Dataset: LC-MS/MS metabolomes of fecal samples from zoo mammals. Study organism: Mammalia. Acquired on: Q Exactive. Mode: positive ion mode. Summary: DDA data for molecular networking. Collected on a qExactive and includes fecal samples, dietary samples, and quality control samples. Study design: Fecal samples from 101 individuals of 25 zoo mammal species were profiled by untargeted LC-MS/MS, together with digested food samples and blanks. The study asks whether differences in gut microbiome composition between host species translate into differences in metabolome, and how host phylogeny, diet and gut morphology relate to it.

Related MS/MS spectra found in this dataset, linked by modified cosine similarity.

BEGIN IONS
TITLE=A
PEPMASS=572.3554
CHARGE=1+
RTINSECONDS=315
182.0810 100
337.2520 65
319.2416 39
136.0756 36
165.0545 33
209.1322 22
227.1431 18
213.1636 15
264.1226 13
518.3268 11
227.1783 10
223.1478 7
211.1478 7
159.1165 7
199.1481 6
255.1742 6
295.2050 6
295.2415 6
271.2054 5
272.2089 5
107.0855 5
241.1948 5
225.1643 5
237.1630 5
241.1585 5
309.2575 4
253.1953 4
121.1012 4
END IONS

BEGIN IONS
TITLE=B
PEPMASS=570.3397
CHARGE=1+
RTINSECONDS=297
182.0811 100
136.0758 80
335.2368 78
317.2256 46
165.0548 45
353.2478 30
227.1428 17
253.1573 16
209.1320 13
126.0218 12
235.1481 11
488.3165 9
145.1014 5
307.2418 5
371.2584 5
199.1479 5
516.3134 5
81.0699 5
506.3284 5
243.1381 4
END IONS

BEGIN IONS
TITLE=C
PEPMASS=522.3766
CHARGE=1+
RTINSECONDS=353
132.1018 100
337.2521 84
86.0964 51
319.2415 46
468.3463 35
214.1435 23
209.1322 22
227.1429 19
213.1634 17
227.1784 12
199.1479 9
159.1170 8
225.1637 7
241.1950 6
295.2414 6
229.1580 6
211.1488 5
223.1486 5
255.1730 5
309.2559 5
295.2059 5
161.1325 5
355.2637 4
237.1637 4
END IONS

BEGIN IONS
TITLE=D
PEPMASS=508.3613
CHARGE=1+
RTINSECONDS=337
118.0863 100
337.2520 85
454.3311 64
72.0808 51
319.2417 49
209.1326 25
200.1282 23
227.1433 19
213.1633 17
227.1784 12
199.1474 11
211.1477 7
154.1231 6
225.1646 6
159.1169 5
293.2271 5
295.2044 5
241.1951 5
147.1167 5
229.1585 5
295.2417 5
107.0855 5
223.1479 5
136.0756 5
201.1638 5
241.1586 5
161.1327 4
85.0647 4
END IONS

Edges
A = D +C4O (63.9941)
A = B +H2 (2.0157)
C = D +CH2 (14.0153)

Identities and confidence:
A: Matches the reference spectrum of Tyr-CA. Formula C33H49NO7, ion [M+H]+, structure CC(CCC(=O)NC(Cc1ccc(O)cc1)C(=O)O)C1CCC2C3C(O)CC4CC(O)CCC4(C)C3CC(O)C12C.
D: C29H49NO6, seen as [M+H]+. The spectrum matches Val-CA, O=C(CCC(C)C1CCC2C3C(O)CC4CC(O)CCC4(C)C3CC(O)C12C)NC(C(=O)O)C(C)C (MSI level 2).
B: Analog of Tyr-CA (CC(CCC(=O)NC(Cc1ccc(O)cc1)C(=O)O)C1CCC2C3C(O)CC4CC(O)CCC4(C)C3CC(O)C12C); mass difference -2.0157, -H2. So [M+H]+ of C33H47NO7. The scaffold is a hypothesis.
C: [M+H]+ of C30H51NO6: Leucocholic acid, CC(C)CC(NC(=O)CCC(C)C1CCC2C3C(O)CC4CC(O)CCC4(C)C3CC(O)C12C)C(=O)O, or an isomer much like it. Class: Steroids and steroid derivatives.
